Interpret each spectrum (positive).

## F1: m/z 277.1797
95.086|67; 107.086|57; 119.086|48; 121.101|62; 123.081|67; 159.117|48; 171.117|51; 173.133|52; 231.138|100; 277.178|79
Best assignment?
Ion formula C17H25O3+; adduct and structure open. It comes off at 5.0 min.
Annotated peaks: 277.178 = C17H25O3+ (precursor); 231.138 = C15H19O2+ (C2H6O lost); 173.133 = C13H17+ (C4H8O3 lost); 171.117 = C13H15+ (C4H10O3 lost); 123.081 = C8H11O+ (C9H14O2 lost); 119.086 = C9H11+ (C8H14O3 lost); 107.086 = C8H11+ (C9H14O3 lost); 95.086 = C7H11+ (C10H14O3 lost)

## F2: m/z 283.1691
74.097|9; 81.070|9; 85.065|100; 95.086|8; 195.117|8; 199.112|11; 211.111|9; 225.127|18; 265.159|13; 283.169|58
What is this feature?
Ion formula C19H23O2+; adduct and structure open. It comes off at 5.0 min.
Annotated peaks: 283.169 = C19H23O2+ (precursor); 265.159 = C19H21O+ (H2O lost); 225.127 = C16H17O+ (C3H6O lost); 211.111 = C15H15O+ (C4H8O lost); 199.112 = C14H15O+ (C5H8O lost); 195.117 = C15H15+ (C4H8O2 lost); 95.086 = C7H11+ (C12H12O2 lost); 85.065 = C5H9O+ (C14H14O lost); 81.070 = C6H9+

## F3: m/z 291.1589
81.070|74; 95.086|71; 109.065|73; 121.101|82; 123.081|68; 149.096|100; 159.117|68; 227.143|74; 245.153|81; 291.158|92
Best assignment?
Ion formula C17H23O4+; adduct and structure open. It comes off at 5.2 min.
Annotated peaks: 291.158 = C17H23O4+ (precursor); 227.143 = C16H19O+ (CH2O2 + H2O lost); 123.081 = C8H11O+ (C9H12O3 lost); 109.065 = C7H9O+ (C10H14O3 lost); 95.086 = C7H11+ (C10H12O4 lost); 81.070 = C6H9+

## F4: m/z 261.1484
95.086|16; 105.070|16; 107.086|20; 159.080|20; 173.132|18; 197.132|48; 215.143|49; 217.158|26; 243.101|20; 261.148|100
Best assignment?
Ion formula C16H21O3+; adduct and structure open. It comes off at 5.2 min.
Annotated peaks: 261.148 = C16H21O3+ (precursor); 217.158 = C15H21O+ (CO2 lost); 215.143 = C15H19O+ (CH2O2 lost); 197.132 = C15H17+ (CH2O2 + H2O lost); 173.132 = C13H17+ (C3H4O3 lost); 159.080 = C11H11O+ (C5H10O2 lost); 107.086 = C8H11+ (C8H10O3 lost); 105.070 = C8H9+ (C8H12O3 lost); 95.086 = C7H11+ (C9H10O3 lost)

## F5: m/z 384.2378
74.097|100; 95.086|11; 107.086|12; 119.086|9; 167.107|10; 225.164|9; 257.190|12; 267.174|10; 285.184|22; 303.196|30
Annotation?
Ion formula C20H34NO6+; adduct and structure open. It comes off at 5.1 min.
Annotated peaks: 303.196 = C19H27O3+ (CH7NO3 lost); 267.174 = C19H23O+ (CH11NO5 lost); 257.190 = C18H25O+ (C2H9NO5 lost); 225.164 = C17H21+ (C3H13NO6 lost); 167.107 = C10H15O2+; 119.086 = C9H11+; 107.086 = C8H11+; 95.086 = C7H11+

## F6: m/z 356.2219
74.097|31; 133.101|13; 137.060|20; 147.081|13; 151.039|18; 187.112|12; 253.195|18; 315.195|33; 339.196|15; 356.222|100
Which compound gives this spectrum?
Best ion formula, uncertain: C22H30NO3+. It comes off at 5.0 min.
Annotated peaks: 356.222 = C22H30NO3+ (precursor); 339.196 = C22H27O3+ (NH3 lost); 315.195 = C20H27O3+ (C2H3N lost); 253.195 = C19H25+ (C3H5NO3 lost); 187.112 = C13H15O+ (C9H15NO2 lost); 151.039 = C8H7O3+; 137.060 = C8H9O2+; 74.097 = C4H12N+

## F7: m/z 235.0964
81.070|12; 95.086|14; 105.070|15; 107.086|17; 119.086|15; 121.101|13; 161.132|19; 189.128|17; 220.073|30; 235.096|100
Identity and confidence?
Ion C13H15O4+, likely [M+H]+ of C13H14O4; structure open. It comes off at 4.9 min.
Annotated peaks: 235.096 = C13H15O4+ (precursor); 220.073 = C12H12O4+•; 119.086 = C9H11+ (C4H4O4 lost); 107.086 = C8H11+ (C5H4O4 lost); 105.070 = C8H9+ (C5H6O4 lost); 95.086 = C7H11+ (C6H4O4 lost); 81.070 = C6H9+ (C7H6O4 lost)

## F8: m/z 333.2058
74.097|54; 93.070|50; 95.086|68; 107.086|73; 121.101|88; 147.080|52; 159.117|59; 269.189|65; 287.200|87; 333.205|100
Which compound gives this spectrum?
Ion formula C20H29O4+; adduct and structure open. It comes off at 5.0 min.
Annotated peaks: 333.205 = C20H29O4+ (precursor); 107.086 = C8H11+; 95.086 = C7H11+; 93.070 = C7H9+

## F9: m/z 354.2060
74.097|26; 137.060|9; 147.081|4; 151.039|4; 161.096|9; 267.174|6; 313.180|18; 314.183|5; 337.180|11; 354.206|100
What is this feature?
Best ion formula, uncertain: C22H28NO3+. It comes off at 5.2 min.
Annotated peaks: 354.206 = C22H28NO3+ (precursor); 337.180 = C22H25O3+ (NH3 lost); 313.180 = C20H25O3+ (C2H3N lost); 161.096 = C11H13O+ (C11H15NO2 lost); 151.039 = C8H7O3+; 137.060 = C8H9O2+; 74.097 = C4H12N+

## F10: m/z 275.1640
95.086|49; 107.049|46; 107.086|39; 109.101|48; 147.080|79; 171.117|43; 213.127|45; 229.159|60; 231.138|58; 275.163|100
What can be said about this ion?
Ion formula C17H23O3+; adduct and structure open. It comes off at 5.0 min.
Annotated peaks: 275.163 = C17H23O3+ (precursor); 231.138 = C15H19O2+ (C2H4O lost); 229.159 = C16H21O+ (CH2O2 lost); 213.127 = C15H17O+ (C2H6O2 lost); 171.117 = C13H15+ (C4H8O3 lost); 109.101 = C8H13+ (C9H10O3 lost); 107.086 = C8H11+ (C9H12O3 lost); 107.049 = C7H7O+ (C10H16O2 lost); 95.086 = C7H11+ (C10H12O3 lost)

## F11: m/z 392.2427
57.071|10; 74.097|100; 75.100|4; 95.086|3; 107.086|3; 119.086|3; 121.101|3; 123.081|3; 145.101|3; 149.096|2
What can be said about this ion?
Ion formula C22H34NO5+; adduct and structure open. It comes off at 5.2 min.
Annotated peaks: 74.097 = C4H12N+; 57.071 = C4H9+

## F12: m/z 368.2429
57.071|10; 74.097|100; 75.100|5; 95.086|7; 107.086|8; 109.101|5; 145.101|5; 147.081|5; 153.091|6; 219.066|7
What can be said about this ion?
Ion formula C20H34NO5+; adduct and structure open. It comes off at 4.9 min.
Annotated peaks: 153.091 = C9H13O2+; 109.101 = C8H13+; 107.086 = C8H11+; 95.086 = C7H11+; 57.071 = C4H9+

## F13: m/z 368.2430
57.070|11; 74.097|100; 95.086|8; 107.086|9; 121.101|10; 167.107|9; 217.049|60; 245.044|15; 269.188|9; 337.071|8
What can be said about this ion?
Ion formula C20H34NO5+; adduct and structure open. It comes off at 5.1 min.
Annotated peaks: 167.107 = C10H15O2+; 107.086 = C8H11+; 95.086 = C7H11+; 57.070 = C4H9+

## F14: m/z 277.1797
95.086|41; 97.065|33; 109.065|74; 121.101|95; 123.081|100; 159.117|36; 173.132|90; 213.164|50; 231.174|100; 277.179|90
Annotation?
Ion C17H25O3+, likely [M+H]+ of C17H24O3; structure open. It comes off at 4.8 min.
Structure candidates for C17H24O3 [M+H]+, most likely first: 13-Keto-8(14)-Podocarpen-18-oic acid, CC1(C(=O)O)CCCC2(C)C3CCC(=O)C=C3CCC12: 35%; CC1(C(=O)O)CCC2C(CCC3=CC(=O)CCC32C)C1: 4%; CC(C)=C1CC(C)(C(=O)O)C23CCCC12CC(=O)CC3: 3%; something else: 58%
Annotated peaks: 277.179 = C17H25O3+ (precursor); 231.174 = C16H23O+ (CH2O2 lost); 213.164 = C16H21+ (CH2O2 + H2O lost); 173.132 = C13H17+ (C4H8O3 lost); 123.081 = C8H11O+ (C9H14O2 lost); 109.065 = C7H9O+ (C10H16O2 lost); 97.065 = C6H9O+ (C11H16O2 lost); 95.086 = C7H11+ (C10H14O3 lost)

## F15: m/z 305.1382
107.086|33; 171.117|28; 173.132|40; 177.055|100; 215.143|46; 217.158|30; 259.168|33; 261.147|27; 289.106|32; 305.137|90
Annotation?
Ion formula C17H21O5+; adduct and structure open. It comes off at 4.8 min.
Annotated peaks: 305.137 = C17H21O5+ (precursor); 217.158 = C15H21O+ (C2O4 lost); 215.143 = C15H19O+ (C2H2O4 lost); 177.055 = C10H9O3+ (C7H12O2 lost); 173.132 = C13H17+ (C4H4O5 lost); 171.117 = C13H15+ (C4H6O5 lost); 107.086 = C8H11+ (C9H10O5 lost)

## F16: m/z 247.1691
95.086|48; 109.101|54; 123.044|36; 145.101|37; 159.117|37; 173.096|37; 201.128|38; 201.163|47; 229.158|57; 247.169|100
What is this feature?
Ion formula C16H23O2+; adduct and structure open. It comes off at 4.9 min.
Annotated peaks: 247.169 = C16H23O2+ (precursor); 229.158 = C16H21O+ (H2O lost); 201.163 = C15H21+ (CH2O2 lost); 201.128 = C14H17O+ (C2H6O lost); 173.096 = C12H13O+ (C4H10O lost); 123.044 = C7H7O2+ (C9H16 lost); 109.101 = C8H13+ (C8H10O2 lost); 95.086 = C7H11+ (C9H12O2 lost)

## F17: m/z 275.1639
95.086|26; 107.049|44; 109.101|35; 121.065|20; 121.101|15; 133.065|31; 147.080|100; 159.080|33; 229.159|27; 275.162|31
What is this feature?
Ion formula C17H23O3+; adduct and structure open. It comes off at 5.2 min.
Annotated peaks: 275.162 = C17H23O3+ (precursor); 229.159 = C16H21O+ (CH2O2 lost); 159.080 = C11H11O+ (C6H12O2 lost); 133.065 = C9H9O+ (C8H14O2 lost); 121.065 = C8H9O+ (C9H14O2 lost); 109.101 = C8H13+ (C9H10O3 lost); 107.049 = C7H7O+ (C10H16O2 lost); 95.086 = C7H11+ (C10H12O3 lost)

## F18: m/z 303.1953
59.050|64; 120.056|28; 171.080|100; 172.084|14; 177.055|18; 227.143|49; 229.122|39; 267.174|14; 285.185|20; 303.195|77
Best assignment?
Ion formula C19H27O3+; adduct and structure open. It comes off at 5.1 min.
Annotated peaks: 303.195 = C19H27O3+ (precursor); 285.185 = C19H25O2+ (H2O lost); 267.174 = C19H23O+ (2 H2O lost); 229.122 = C15H17O2+ (C4H10O lost); 227.143 = C16H19O+ (C3H8O2 lost); 177.055 = C10H9O3+ (C9H18 lost); 171.080 = C12H11O+ (C7H16O2 lost); 59.050 = C3H7O+

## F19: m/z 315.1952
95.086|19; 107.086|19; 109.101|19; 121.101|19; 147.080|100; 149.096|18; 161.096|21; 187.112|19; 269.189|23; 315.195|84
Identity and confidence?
Ion formula C20H27O3+; adduct and structure open. It comes off at 5.1 min.
Annotated peaks: 315.195 = C20H27O3+ (precursor); 269.189 = C19H25O+ (CH2O2 lost); 187.112 = C13H15O+ (C7H12O2 lost); 161.096 = C11H13O+ (C9H14O2 lost); 109.101 = C8H13+; 107.086 = C8H11+; 95.086 = C7H11+

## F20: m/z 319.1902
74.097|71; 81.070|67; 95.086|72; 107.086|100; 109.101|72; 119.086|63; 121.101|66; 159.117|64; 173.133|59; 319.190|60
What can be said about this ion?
Ion formula C19H27O4+; adduct and structure open. It comes off at 5.1 min.
Structure candidates for C19H26O4 [M+H]+, most likely first: CC1CCC2C(C)CC3C4C(C)(C)OC(=O)C4(C)C(=O)C23C1=O: 4%; CC1(C)C(=O)CCC2(C)C1CCC1(C)C(=O)C3(C)OC(=O)CC132: 3%; elisabanolide, CC1CCC2C(C)C3CC2(C1=O)C(=O)C1(C)C(=O)OC(C)(C)C31: 3%; something else: 90%
Annotated peaks: 319.190 = C19H27O4+ (precursor); 173.133 = C13H17+ (C6H10O4 lost); 119.086 = C9H11+; 109.101 = C8H13+; 107.086 = C8H11+; 95.086 = C7H11+; 81.070 = C6H9+

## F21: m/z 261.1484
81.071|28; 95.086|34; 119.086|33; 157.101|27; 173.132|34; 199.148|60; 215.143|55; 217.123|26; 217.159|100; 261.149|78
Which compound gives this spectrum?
Ion formula C16H21O3+; adduct and structure open. It comes off at 4.8 min.
Annotated peaks: 261.149 = C16H21O3+ (precursor); 217.159 = C15H21O+ (CO2 lost); 217.123 = C14H17O2+ (C2H4O lost); 215.143 = C15H19O+ (CH2O2 lost); 199.148 = C15H19+ (CH2O3 lost); 173.132 = C13H17+ (C3H4O3 lost); 157.101 = C12H13+ (C4H8O3 lost); 119.086 = C9H11+ (C7H10O3 lost); 95.086 = C7H11+ (C9H10O3 lost); 81.071 = C6H9+ (C10H12O3 lost)

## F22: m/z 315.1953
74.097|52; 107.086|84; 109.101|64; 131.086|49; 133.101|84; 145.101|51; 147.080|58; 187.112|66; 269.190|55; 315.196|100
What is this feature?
Ion formula C20H27O3+; adduct and structure open. It comes off at 5.0 min.
Annotated peaks: 315.196 = C20H27O3+ (precursor); 269.190 = C19H25O+ (CH2O2 lost); 187.112 = C13H15O+ (C7H12O2 lost); 109.101 = C8H13+; 107.086 = C8H11+

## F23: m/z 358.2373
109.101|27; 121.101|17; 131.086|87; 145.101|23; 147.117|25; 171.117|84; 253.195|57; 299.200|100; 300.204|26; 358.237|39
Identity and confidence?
Ion formula C22H32NO3+; adduct and structure open. Class: Prenol lipids. It comes off at 5.0 min.
Annotated peaks: 358.237 = C22H32NO3+ (precursor); 299.200 = C20H27O2+ (C2H5NO lost); 253.195 = C19H25+ (C3H7NO3 lost); 171.117 = C13H15+ (C9H17NO3 lost); 109.101 = C8H13+

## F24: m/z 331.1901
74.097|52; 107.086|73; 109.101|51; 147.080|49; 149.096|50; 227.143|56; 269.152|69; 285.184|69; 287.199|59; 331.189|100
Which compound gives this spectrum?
Ion formula C20H27O4+; adduct and structure open. It comes off at 4.9 min.
Annotated peaks: 331.189 = C20H27O4+ (precursor); 227.143 = C16H19O+ (C4H8O3 lost); 109.101 = C8H13+; 107.086 = C8H11+

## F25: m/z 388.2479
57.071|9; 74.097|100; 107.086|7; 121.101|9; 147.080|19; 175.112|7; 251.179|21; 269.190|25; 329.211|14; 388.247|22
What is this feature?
Best ion formula, uncertain: C23H34NO4+. It comes off at 5.1 min.
Annotated peaks: 388.247 = C23H34NO4+ (precursor); 329.211 = C21H29O3+ (C2H5NO lost); 269.190 = C19H25O+ (C4H9NO3 lost); 251.179 = C19H23+ (C4H11NO4 lost); 175.112 = C12H15O+; 107.086 = C8H11+; 74.097 = C4H12N+; 57.071 = C4H9+

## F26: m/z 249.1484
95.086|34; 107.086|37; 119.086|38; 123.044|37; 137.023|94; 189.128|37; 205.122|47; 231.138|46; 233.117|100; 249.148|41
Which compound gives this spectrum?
Ion formula C15H21O3+; adduct and structure open. It comes off at 4.8 min.
Annotated peaks: 249.148 = C15H21O3+ (precursor); 233.117 = C14H17O3+ (CH4 lost); 231.138 = C15H19O2+ (H2O lost); 205.122 = C13H17O2+ (C2H4O lost); 189.128 = C13H17O+ (C2H4O2 lost); 137.023 = C7H5O3+ (C8H16 lost); 123.044 = C7H7O2+ (C8H14O lost); 119.086 = C9H11+ (C6H10O3 lost); 107.086 = C8H11+ (C7H10O3 lost); 95.086 = C7H11+ (C8H10O3 lost)

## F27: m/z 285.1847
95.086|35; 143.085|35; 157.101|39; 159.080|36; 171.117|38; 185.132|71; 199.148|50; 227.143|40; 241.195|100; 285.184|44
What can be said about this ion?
Ion formula C19H25O2+; adduct and structure open. It comes off at 5.1 min.
Annotated peaks: 285.184 = C19H25O2+ (precursor); 241.195 = C18H25+ (CO2 lost); 227.143 = C16H19O+ (C3H6O lost); 199.148 = C15H19+ (C4H6O2 lost); 185.132 = C14H17+ (C5H8O2 lost); 171.117 = C13H15+ (C6H10O2 lost); 159.080 = C11H11O+ (C8H14O lost); 157.101 = C12H13+ (C7H12O2 lost); 143.085 = C11H11+ (C8H14O2 lost); 95.086 = C7H11+ (C12H14O2 lost)

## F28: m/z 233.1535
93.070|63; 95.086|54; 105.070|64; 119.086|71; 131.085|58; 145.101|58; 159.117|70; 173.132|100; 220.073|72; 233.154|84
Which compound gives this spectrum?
Ion formula C15H21O2+; adduct and structure open. It comes off at 4.9 min.
Structure candidates for C15H20O2 [M+H]+, most likely first: C=C1C(=O)OC2CC3(C)CCCC(=C)C3CC12: 22%; Frullanolide, C=C1C(=O)OC2C3=C(C)CCCC3(C)CCC12: 3%; something else: 75%
Annotated peaks: 233.154 = C15H21O2+ (precursor); 173.132 = C13H17+ (C2H4O2 lost); 119.086 = C9H11+ (C6H10O2 lost); 105.070 = C8H9+ (C7H12O2 lost); 95.086 = C7H11+ (C8H10O2 lost); 93.070 = C7H9+ (C8H12O2 lost)

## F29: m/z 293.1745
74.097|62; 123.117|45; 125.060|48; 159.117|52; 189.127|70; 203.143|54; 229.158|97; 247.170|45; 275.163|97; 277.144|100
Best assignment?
Ion C17H25O4+, likely [M+H]+ of C17H24O4; structure open. It comes off at 4.8 min.
Annotated peaks: 277.144 = C16H21O4+ (CH4 lost); 247.170 = C16H23O2+ (CH2O2 lost); 229.158 = C16H21O+ (CH2O2 + H2O lost); 203.143 = C14H19O+ (C3H6O3 lost); 189.127 = C13H17O+ (C4H8O3 lost); 125.060 = C7H9O2+ (C10H16O2 lost); 123.117 = C9H15+ (C8H10O4 lost)

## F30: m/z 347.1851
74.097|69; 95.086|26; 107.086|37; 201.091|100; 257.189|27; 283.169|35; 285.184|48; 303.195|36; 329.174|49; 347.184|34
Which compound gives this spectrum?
Ion formula C20H27O5+; adduct and structure open. It comes off at 4.8 min.
Annotated peaks: 347.184 = C20H27O5+ (precursor); 329.174 = C20H25O4+ (H2O lost); 283.169 = C19H23O2+ (CH2O2 + H2O lost); 201.091 = C13H13O2+ (C7H14O3 lost); 107.086 = C8H11+; 95.086 = C7H11+

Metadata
Source given for the study: environmental samples
Instrument: Q Exactive HF
Preparation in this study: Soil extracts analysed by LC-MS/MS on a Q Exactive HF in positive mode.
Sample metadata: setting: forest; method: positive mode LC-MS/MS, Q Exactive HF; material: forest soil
Title: Tuebingen Forest Soil Meta-Metabolome
